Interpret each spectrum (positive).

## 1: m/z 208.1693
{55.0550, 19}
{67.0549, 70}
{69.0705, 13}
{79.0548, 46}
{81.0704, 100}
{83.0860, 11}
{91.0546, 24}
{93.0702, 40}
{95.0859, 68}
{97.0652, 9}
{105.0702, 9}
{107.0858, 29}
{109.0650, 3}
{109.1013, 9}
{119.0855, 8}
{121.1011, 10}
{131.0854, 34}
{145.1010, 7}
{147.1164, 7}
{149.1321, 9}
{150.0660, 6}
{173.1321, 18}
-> Composition C13H22NO+; not identified further. It comes off at 14.0 min. Energy setting: 55.
Assigned peaks: m/z 55.0550 C4H7+; m/z 67.0549 C5H7+; m/z 69.0705 C5H9+; m/z 79.0548 C6H7+; m/z 81.0704 C6H9+; m/z 83.0860 C6H11+; m/z 91.0546 C7H7+; m/z 93.0702 C7H9+; m/z 95.0859 C7H11+; m/z 97.0652 C6H9O+; m/z 105.0702 C8H9+; m/z 107.0858 C8H11+; m/z 109.1013 C8H13+; m/z 119.0855 C9H11+; m/z 121.1011 C9H13+; m/z 131.0854 C10H11+; m/z 145.1010 C11H13+; m/z 147.1164 C11H15+; m/z 149.1321 C11H17+; m/z 173.1321 C13H17+

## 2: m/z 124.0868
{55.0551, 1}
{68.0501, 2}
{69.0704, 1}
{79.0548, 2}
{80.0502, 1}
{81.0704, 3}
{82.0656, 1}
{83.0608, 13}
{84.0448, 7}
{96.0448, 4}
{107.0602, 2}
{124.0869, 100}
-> Composition C6H10N3+; not identified further. Class: Diazines. It comes off at 14.7 min. Energy setting: 55.
Assigned peaks: m/z 55.0551 C4H7+; m/z 68.0501 C4H6N+; m/z 69.0704 C5H9+; m/z 80.0502 C5H6N+; m/z 82.0656 C5H8N+; m/z 83.0608 C4H7N2+; m/z 107.0602 C6H7N2+; m/z 124.0869 precursor

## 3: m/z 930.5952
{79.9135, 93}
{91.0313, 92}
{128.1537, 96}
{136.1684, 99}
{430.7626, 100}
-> No annotation. It comes off at 21.1 min. Energy setting: 55.

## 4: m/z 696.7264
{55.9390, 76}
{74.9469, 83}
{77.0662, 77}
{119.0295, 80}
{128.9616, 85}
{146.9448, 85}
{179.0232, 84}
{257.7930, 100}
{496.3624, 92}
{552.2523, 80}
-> No confident match or formula. It comes off at 21.2 min. Energy setting: 55.

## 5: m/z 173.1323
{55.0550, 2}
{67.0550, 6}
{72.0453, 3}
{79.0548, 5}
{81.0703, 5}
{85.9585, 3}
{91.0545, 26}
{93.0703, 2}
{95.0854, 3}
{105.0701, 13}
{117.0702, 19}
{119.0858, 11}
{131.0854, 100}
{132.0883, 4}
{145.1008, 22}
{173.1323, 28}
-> Composition C13H17+; not identified further. It comes off at 14.0 min. Energy setting: 55.
Assigned peaks: m/z 67.0550 C5H7+; m/z 79.0548 C6H7+; m/z 81.0703 C6H9+; m/z 91.0545 C7H7+; m/z 105.0701 C8H9+; m/z 117.0702 C9H9+; m/z 119.0858 C9H11+; m/z 131.0854 C10H11+; m/z 145.1008 C11H13+; m/z 173.1323 precursor

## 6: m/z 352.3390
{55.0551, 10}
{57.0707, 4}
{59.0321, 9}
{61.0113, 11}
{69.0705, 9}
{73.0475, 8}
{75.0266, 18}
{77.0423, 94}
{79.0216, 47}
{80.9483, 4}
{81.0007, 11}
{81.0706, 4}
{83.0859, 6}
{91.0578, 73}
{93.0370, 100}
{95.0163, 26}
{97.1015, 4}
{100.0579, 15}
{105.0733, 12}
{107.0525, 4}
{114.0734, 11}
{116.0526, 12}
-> Unassigned. It comes off at 15.0 min. Energy setting: 55.

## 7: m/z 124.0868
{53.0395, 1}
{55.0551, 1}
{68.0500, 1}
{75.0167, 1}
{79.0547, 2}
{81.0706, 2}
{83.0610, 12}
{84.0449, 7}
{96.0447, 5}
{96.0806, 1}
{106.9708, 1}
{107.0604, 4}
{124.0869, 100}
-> Composition C6H10N3+; not identified further. Class: Diazines. It comes off at 13.0 min. Energy setting: 55.
Assigned peaks: m/z 53.0395 C4H5+; m/z 55.0551 C4H7+; m/z 68.0500 C4H6N+; m/z 83.0610 C4H7N2+; m/z 107.0604 C6H7N2+; m/z 124.0869 precursor

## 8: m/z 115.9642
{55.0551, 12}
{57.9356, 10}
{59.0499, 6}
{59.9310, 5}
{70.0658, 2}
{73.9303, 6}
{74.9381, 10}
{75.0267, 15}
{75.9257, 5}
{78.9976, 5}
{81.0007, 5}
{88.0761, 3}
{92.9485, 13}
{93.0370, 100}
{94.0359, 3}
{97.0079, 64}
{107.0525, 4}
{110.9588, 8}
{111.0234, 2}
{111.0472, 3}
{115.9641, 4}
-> Unknown. It comes off at 21.4 min. Energy setting: 55.

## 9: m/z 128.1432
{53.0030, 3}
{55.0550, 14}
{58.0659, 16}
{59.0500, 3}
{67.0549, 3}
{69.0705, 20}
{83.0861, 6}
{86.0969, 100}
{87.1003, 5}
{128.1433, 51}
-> Likely formula C8H17N ([M+H]+, ion C8H18N+). It comes off at 13.0 min. Energy setting: 55.
Assigned peaks: m/z 55.0550 C4H7+; m/z 58.0659 C3H8N+; m/z 69.0705 C5H9+; m/z 83.0861 C6H11+; m/z 86.0969 C5H12N+; m/z 128.1433 precursor

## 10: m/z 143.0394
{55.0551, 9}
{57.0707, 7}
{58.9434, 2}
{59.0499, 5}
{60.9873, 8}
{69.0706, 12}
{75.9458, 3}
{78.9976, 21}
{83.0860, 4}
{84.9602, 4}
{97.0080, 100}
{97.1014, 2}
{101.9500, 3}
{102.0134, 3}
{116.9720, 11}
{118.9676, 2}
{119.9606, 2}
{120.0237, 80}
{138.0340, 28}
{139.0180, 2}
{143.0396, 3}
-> Not annotated. It comes off at 16.8 min. Energy setting: 55.

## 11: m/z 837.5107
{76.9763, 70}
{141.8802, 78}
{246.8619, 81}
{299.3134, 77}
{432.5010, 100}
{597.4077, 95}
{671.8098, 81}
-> Unknown. It comes off at 21.0 min. Energy setting: 55.

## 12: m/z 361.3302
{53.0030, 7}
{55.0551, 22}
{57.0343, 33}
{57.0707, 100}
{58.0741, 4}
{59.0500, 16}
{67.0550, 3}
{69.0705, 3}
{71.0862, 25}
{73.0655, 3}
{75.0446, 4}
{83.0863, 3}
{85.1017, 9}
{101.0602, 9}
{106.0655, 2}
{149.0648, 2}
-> Likely formula C21H44O4 ([M+H]+, ion C21H45O4+). Class: Glycerolipids. It comes off at 15.9 min. Energy setting: 55.
Ranked candidates for C21H44O4 [M+H]+: 1-hexadecoxy-3-(2-hydroxyethoxy)propan-2-ol, CCCCCCCCCCCCCCCCOCC(O)COCCO, p=44%; 3-(2-hexadecoxyethoxy)propane-1,2-diol, CCCCCCCCCCCCCCCCOCCOCC(O)CO, p=6%; CCCCCCCCCCCCCCCCOCC(CO)OCCO (in silico), p=3%; none of these, p=47%
Assigned peaks: m/z 53.0030 C3HO+; m/z 55.0551 C4H7+; m/z 57.0343 C3H5O+; m/z 57.0707 C4H9+; m/z 59.0500 C3H7O+; m/z 71.0862 C5H11+; m/z 75.0446 C3H7O2+; m/z 85.1017 C6H13+; m/z 101.0602 C5H9O2+

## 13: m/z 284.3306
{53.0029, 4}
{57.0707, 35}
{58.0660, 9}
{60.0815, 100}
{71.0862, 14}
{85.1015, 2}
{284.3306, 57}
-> Likely formula C19H42N ([M]+, ion C19H42N+). Class: Organonitrogen compounds. It comes off at 14.5 min. Energy setting: 55.
Assigned peaks: m/z 57.0707 C4H9+; m/z 58.0660 C3H8N+; m/z 60.0815 C3H10N+; m/z 71.0862 C5H11+; m/z 284.3306 precursor

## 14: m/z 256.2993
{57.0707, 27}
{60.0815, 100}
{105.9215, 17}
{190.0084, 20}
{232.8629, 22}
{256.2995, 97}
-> Composition C17H38N+; not identified further. Class: Organonitrogen compounds. It comes off at 15.7 min. Energy setting: 55.
Assigned peaks: m/z 57.0707 C4H9+; m/z 60.0815 C3H10N+; m/z 256.2995 precursor

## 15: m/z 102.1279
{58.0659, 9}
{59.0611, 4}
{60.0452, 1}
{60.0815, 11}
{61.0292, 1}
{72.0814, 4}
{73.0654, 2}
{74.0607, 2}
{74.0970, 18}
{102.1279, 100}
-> Composition C6H16N+; not identified further. Class: Organonitrogen compounds. It comes off at 12.8 min. Energy setting: 55.
Assigned peaks: m/z 58.0659 C3H8N+; m/z 60.0815 C3H10N+; m/z 72.0814 C4H10N+; m/z 74.0970 C4H12N+; m/z 102.1279 precursor

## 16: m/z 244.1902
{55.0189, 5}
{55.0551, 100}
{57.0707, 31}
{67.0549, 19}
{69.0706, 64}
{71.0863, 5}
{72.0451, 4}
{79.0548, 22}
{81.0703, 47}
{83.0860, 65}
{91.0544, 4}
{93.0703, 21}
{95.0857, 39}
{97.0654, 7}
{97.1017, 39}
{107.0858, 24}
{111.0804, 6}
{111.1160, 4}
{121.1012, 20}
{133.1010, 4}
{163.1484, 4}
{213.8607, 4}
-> Composition C13H26NO3+; not identified further. It comes off at 14.3 min. Energy setting: 55.
Assigned peaks: m/z 55.0189 C3H3O+; m/z 55.0551 C4H7+; m/z 57.0707 C4H9+; m/z 67.0549 C5H7+; m/z 69.0706 C5H9+; m/z 71.0863 C5H11+; m/z 72.0451 C3H6NO+; m/z 79.0548 C6H7+; m/z 81.0703 C6H9+; m/z 83.0860 C6H11+; m/z 91.0544 C7H7+; m/z 93.0703 C7H9+; m/z 95.0857 C7H11+; m/z 97.0654 C6H9O+; m/z 97.1017 C7H13+; m/z 107.0858 C8H11+; m/z 111.0804 C7H11O+; m/z 121.1012 C9H13+

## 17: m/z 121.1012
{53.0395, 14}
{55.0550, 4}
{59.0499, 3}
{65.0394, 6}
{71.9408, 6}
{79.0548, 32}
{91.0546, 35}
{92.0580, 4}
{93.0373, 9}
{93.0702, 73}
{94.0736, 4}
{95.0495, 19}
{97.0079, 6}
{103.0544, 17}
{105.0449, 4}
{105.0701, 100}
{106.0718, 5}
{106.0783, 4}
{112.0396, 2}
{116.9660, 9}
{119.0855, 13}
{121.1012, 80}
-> Composition C9H13+; not identified further. Class: Benzene and substituted derivatives. It comes off at 20.2 min. Energy setting: 55.
Assigned peaks: m/z 53.0395 C4H5+; m/z 65.0394 C5H5+; m/z 79.0548 C6H7+; m/z 91.0546 C7H7+; m/z 93.0702 C7H9+; m/z 105.0701 C8H9+; m/z 121.1012 precursor

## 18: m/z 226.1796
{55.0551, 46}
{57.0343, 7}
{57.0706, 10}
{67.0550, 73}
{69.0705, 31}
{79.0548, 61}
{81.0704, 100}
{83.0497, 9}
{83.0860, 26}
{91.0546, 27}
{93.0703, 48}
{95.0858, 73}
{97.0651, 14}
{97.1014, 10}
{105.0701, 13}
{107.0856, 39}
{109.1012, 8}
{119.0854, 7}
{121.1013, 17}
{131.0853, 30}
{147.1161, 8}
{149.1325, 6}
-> Composition C13H24NO2+; not identified further. It comes off at 14.1 min. Energy setting: 55.
Assigned peaks: m/z 55.0551 C4H7+; m/z 57.0343 C3H5O+; m/z 57.0706 C4H9+; m/z 67.0550 C5H7+; m/z 69.0705 C5H9+; m/z 79.0548 C6H7+; m/z 81.0704 C6H9+; m/z 83.0497 C5H7O+; m/z 83.0860 C6H11+; m/z 91.0546 C7H7+; m/z 93.0703 C7H9+; m/z 95.0858 C7H11+; m/z 97.0651 C6H9O+; m/z 97.1014 C7H13+; m/z 105.0701 C8H9+; m/z 107.0856 C8H11+; m/z 109.1012 C8H13+; m/z 119.0854 C9H11+; m/z 121.1013 C9H13+; m/z 131.0853 C10H11+; m/z 147.1161 C11H15+; m/z 149.1325 C11H17+

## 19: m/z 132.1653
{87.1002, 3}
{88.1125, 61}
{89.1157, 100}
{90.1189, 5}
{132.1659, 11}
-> Unassigned. It comes off at 13.5 min. Energy setting: 55.

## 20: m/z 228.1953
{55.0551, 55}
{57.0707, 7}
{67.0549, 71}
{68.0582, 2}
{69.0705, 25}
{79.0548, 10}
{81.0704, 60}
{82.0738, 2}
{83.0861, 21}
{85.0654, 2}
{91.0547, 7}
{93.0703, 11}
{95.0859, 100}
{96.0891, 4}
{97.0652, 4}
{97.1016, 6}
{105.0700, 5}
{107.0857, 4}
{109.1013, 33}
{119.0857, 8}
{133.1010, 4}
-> Composition C13H26NO2+; not identified further. It comes off at 14.3 min. Energy setting: 55.
Assigned peaks: m/z 55.0551 C4H7+; m/z 57.0707 C4H9+; m/z 67.0549 C5H7+; m/z 69.0705 C5H9+; m/z 79.0548 C6H7+; m/z 81.0704 C6H9+; m/z 83.0861 C6H11+; m/z 91.0547 C7H7+; m/z 93.0703 C7H9+; m/z 95.0859 C7H11+; m/z 97.0652 C6H9O+; m/z 97.1016 C7H13+; m/z 105.0700 C8H9+; m/z 109.1013 C8H13+; m/z 119.0857 C9H11+

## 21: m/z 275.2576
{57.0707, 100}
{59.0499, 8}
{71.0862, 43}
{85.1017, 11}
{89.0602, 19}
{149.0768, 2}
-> Likely formula C16H34O3 ([M+H]+, ion C16H35O3+). Class: Organooxygen compounds. It comes off at 12.3 min. Energy setting: 55.
Ranked candidates for C16H34O3 [M+H]+: 2-(2-dodecoxyethoxy)ethanol, CCCCCCCCCCCCOCCOCCO, p=43%; 1-(2-methoxyethoxymethoxy)dodecane, CCCCCCCCCCCCOCOCCOC, p=5%; CCCCCCCCCCCCOCOCC(C)O (in silico), p=4%; CCCCCCCCCCCCOCOCCCO (in silico), p=4%; none of these, p=44%
Assigned peaks: m/z 57.0707 C4H9+; m/z 59.0499 C3H7O+; m/z 71.0862 C5H11+; m/z 85.1017 C6H13+

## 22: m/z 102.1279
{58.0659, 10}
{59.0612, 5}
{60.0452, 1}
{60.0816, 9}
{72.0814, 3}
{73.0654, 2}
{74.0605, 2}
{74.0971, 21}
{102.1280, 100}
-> Likely formula C6H15N ([M+H]+, ion C6H16N+). Class: Organonitrogen compounds. It comes off at 13.6 min. Energy setting: 55.
Ranked candidates for C6H15N [M+H]+: Dipropylamine, CCCNCCC, p=21%; Triethylamine, CCN(CC)CC, p=7%; none of these, p=72%
Assigned peaks: m/z 58.0659 C3H8N+; m/z 60.0816 C3H10N+; m/z 72.0814 C4H10N+; m/z 74.0971 C4H12N+; m/z 102.1280 precursor

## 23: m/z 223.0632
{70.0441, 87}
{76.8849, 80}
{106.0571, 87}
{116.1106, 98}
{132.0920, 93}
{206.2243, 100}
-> No confident match or formula. It comes off at 21.7 min. Energy setting: 55.

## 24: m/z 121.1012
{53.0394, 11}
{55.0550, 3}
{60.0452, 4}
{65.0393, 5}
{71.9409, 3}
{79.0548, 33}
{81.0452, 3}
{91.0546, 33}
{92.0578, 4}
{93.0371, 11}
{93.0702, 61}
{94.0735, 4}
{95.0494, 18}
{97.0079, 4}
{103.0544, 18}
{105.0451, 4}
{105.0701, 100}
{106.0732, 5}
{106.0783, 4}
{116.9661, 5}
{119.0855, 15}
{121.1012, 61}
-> Composition C9H13+; not identified further. Class: Benzene and substituted derivatives. It comes off at 21.8 min. Energy setting: 55.
Assigned peaks: m/z 53.0394 C4H5+; m/z 65.0393 C5H5+; m/z 79.0548 C6H7+; m/z 91.0546 C7H7+; m/z 93.0702 C7H9+; m/z 105.0701 C8H9+; m/z 121.1012 precursor

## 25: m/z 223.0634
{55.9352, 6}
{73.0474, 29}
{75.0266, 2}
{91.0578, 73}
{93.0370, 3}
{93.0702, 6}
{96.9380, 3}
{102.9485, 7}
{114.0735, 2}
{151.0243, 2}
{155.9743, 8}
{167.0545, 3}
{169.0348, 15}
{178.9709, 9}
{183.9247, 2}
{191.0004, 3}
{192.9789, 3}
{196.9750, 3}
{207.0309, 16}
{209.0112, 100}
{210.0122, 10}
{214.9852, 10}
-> No confident match or formula. It comes off at 21.4 min. Energy setting: 55.

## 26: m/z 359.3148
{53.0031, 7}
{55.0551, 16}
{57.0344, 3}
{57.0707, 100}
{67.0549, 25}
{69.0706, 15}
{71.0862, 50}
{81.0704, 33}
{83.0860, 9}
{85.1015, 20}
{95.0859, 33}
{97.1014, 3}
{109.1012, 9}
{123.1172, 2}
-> [M+H]+ of MG 18:0, C21H42O4. It comes off at 16.0 min. Energy setting: 55.
Assigned peaks: m/z 53.0031 C3HO+; m/z 55.0551 C4H7+; m/z 57.0707 C4H9+; m/z 67.0549 C5H7+; m/z 69.0706 C5H9+; m/z 71.0862 C5H11+; m/z 81.0704 C6H9+; m/z 83.0860 C6H11+; m/z 85.1015 C6H13+; m/z 95.0859 C7H11+; m/z 109.1012 C8H13+

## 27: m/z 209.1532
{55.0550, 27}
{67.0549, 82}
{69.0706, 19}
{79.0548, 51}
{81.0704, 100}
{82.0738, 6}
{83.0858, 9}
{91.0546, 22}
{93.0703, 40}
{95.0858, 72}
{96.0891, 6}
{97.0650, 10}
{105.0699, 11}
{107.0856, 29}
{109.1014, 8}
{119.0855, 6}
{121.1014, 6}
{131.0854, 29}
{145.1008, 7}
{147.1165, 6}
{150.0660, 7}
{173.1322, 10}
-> Composition C13H21O2+; not identified further. It comes off at 14.0 min. Energy setting: 55.
Assigned peaks: m/z 55.0550 C4H7+; m/z 67.0549 C5H7+; m/z 69.0706 C5H9+; m/z 79.0548 C6H7+; m/z 81.0704 C6H9+; m/z 83.0858 C6H11+; m/z 91.0546 C7H7+; m/z 93.0703 C7H9+; m/z 95.0858 C7H11+; m/z 97.0650 C6H9O+; m/z 105.0699 C8H9+; m/z 107.0856 C8H11+; m/z 109.1014 C8H13+; m/z 119.0855 C9H11+; m/z 121.1014 C9H13+; m/z 131.0854 C10H11+; m/z 145.1008 C11H13+; m/z 147.1165 C11H15+; m/z 173.1322 C13H17+

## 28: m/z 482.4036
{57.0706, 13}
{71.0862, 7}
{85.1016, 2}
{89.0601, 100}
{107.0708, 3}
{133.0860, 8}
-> Likely formula C25H52O7 ([M+NH4]+, ion C25H56NO7+). Class: Organooxygen compounds. It comes off at 12.8 min. Energy setting: 55.
Ranked candidates for C25H52O7 [M+NH4]+: CCCCCCCCCCCCCOCCOCCOCCOCCOCCOCCO, p=51%; CC(C)CCCCCCCCCCOCCOCCOCCOCCOCCOCCO, p=4%; none of these, p=45%
Assigned peaks: m/z 57.0706 C4H9+; m/z 71.0862 C5H11+

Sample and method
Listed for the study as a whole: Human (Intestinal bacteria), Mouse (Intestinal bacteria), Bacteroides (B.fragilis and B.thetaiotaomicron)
MS platform: Thermo Q-Exactive HF
Preparation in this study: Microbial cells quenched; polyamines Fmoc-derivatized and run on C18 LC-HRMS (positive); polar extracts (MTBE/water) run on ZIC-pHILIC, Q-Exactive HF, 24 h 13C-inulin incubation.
Material: microbial cells
Treatment: 13C-labelled inulin tracer
Time: 24 h
Method: Fmoc-derivatization-LC-HRMS
Dataset: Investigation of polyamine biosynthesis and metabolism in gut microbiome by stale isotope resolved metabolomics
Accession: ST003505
